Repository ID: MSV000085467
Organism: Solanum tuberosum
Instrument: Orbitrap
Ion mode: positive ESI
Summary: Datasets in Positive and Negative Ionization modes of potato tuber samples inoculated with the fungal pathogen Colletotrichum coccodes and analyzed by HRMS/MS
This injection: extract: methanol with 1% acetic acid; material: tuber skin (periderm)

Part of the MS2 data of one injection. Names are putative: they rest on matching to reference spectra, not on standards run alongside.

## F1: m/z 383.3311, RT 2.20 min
{"mass": [69.071,81.071,95.086,99.081,105.070,107.086,109.102,121.101,133.101,135.117,145.101,147.117,157.101,159.117,161.132,255.210,365.320,383.330], "rel": [16,56,31,49,14,15,22,15,29,13,19,22,17,26,16,14,42,100], "annotation": ["C5H9+","C6H9+","C7H11+","C6H11O+","C8H9+","C8H11+","C8H13+","C9H13+","C10H13+","C10H15+","C11H13+","C11H15+","C12H13+","C12H15+","C12H17+","C19H27+ (C8H16O lost)","C27H41+ (H2O lost)","C27H43O+ (precursor)"]}
Result: Composition C27H43O+; not identified further. Likely class: Steroids and steroid derivatives.

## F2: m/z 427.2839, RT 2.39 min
{"mass": [95.086,121.065,131.086,133.101,145.101,149.096,157.101,159.117,171.118,195.101,211.148,213.164,229.159,231.174,251.178,315.232,409.273,427.278], "rel": [11,28,16,18,19,24,27,10,13,100,22,66,13,17,14,11,24,44], "annotation": ["C7H11+","C8H9O+","C10H11+","C10H13+","C11H13+","C10H13O+","C12H13+","C12H15+","C13H15+","C11H15O3+","C16H19+","C16H21+","C16H21O+ (C11H18O3 lost)","","","C21H31O2+ (C6H8O2 lost)","C27H37O3+ (H2O lost)",""]}
Result: Composition C27H39O4+; not identified further.

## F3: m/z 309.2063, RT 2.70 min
{"mass": [85.029,93.071,97.102,105.070,107.086,119.086,123.081,133.101,137.096,161.096,165.091,173.133,245.190,255.174,263.200,273.185,291.195,309.204], "rel": [22,18,9,29,11,43,14,13,10,19,10,10,17,10,24,100,69,12], "annotation": ["C4H5O2+","C7H9+","C7H13+","C8H9+","C8H11+","C9H11+ (C9H18O4 lost)","C8H11O+ (C10H18O3 lost)","C10H13+ (C8H16O4 lost)","C9H13O+ (C9H16O3 lost)","C11H13O+ (C7H16O3 lost)","C10H13O2+ (C8H16O2 lost)","C13H17+ (C5H12O4 lost)","C17H25O+ (CH2O2 + H2O lost)","C18H23O+ (3 H2O lost)","C17H27O2+ (CH2O2 lost)","C18H25O2+ (2 H2O lost)","C18H27O3+ (H2O lost)","C18H29O4+ (precursor)"]}
Result: Composition C18H29O4+; not identified further.

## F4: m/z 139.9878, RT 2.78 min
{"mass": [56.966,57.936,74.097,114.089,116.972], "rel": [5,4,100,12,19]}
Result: Not annotated.

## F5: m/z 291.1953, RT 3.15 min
{"mass": [57.034,67.055,79.055,81.071,91.055,93.071,95.086,105.070,109.065,117.070,119.086,131.086,135.081,145.101,147.080,217.159,273.185,291.196], "rel": [72,65,52,60,68,36,31,43,28,41,62,47,33,53,42,52,100,92], "annotation": ["C3H5O+","C5H7+","C6H7+","C6H9+","C7H7+","C7H9+ (C11H18O3 lost)","C7H11+ (C11H16O3 lost)","C8H9+ (C10H18O3 lost)","C7H9O+ (C11H18O2 lost)","C9H9+ (C9H18O3 lost)","C9H11+ (C9H16O3 lost)","C10H11+ (C8H16O3 lost)","C9H11O+ (C9H16O2 lost)","C11H13+ (C7H14O3 lost)","C10H11O+ (C8H16O2 lost)","C15H21O+ (C3H6O2 lost)","C18H25O2+ (H2O lost)","C18H27O3+ (precursor)"]}
Result: Composition C18H27O3+; not identified further.

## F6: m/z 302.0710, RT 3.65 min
{"mass": [55.055,69.070,84.960,97.102,142.005,143.013,177.982,219.899,224.897,237.908,255.919,267.722,302.071], "rel": [13,3,4,92,3,4,3,2,3,19,9,2,100], "annotation": ["C4H7+","C5H9+","","C7H13+ (piece *C1(C)CCCCC1)","C6H5ClNO+ (C8H13ClO lost)","","C6H6Cl2NO+ (piece *Nc1ccc(O)c(Cl)c1Cl)","","","","","","C14H18Cl2NO2+ (precursor)"]}
Result: Putatively Fenhexamid (C14H17Cl2NO2, [M+H]+): CC1(C(=O)Nc2ccc(O)c(Cl)c2Cl)CCCCC1

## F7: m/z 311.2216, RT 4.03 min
{"mass": [55.055,67.055,71.086,79.055,81.034,81.070,91.055,93.071,95.050,95.086,97.102,109.102,119.086,125.096,137.096,275.200,293.211,311.223], "rel": [14,27,13,10,23,11,10,15,20,12,14,19,14,17,30,17,100,9], "annotation": ["C4H7+","C5H7+","C5H11+","C6H7+","C5H5O+","C6H9+","C7H7+","C7H9+","C6H7O+","C7H11+","C7H13+","C8H13+","C9H11+ (C9H20O4 lost)","C8H13O+ (C10H18O3 lost)","C9H13O+ (C9H18O3 lost)","C18H27O2+ (2 H2O lost)","C18H29O3+ (H2O lost)","C18H31O4+ (precursor)"]}
Result: Composition C18H31O4+; not identified further.

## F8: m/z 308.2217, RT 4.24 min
{"mass": [57.071,67.055,71.086,79.055,83.086,85.102,89.061,97.101,107.086,125.096,151.096,164.107,192.138,220.906,262.217,290.211,291.252,308.221], "rel": [17,13,22,11,9,20,11,13,16,16,16,100,33,18,12,83,13,42], "annotation": ["C4H9+","C5H7+","C5H11+","C6H7+","C6H11+","C6H13+","","C7H13+","C8H11+","C8H13O+ (C10H17NO2 lost)","","C10H14NO+ (C8H16O2 lost)","C12H18NO+ (C6H12O2 lost)","","C17H28NO+ (CH2O2 lost)","C18H28NO2+ (H2O lost)","","C18H30NO3+ (precursor)"]}
Result: Composition C18H30NO3+; not identified further.

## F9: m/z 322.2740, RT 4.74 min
{"mass": [60.020,62.061,67.055,76.873,93.071,95.085,225.846,317.312,322.272], "rel": [6,100,8,5,12,8,7,6,11], "annotation": ["","C2H8NO+","C5H7+","","C7H9+","C7H11+","","","C20H36NO2+ (precursor)"]}
Result: [M+H]+ of NAE 18:3, C20H35NO2 (rule-based lipid annotation).
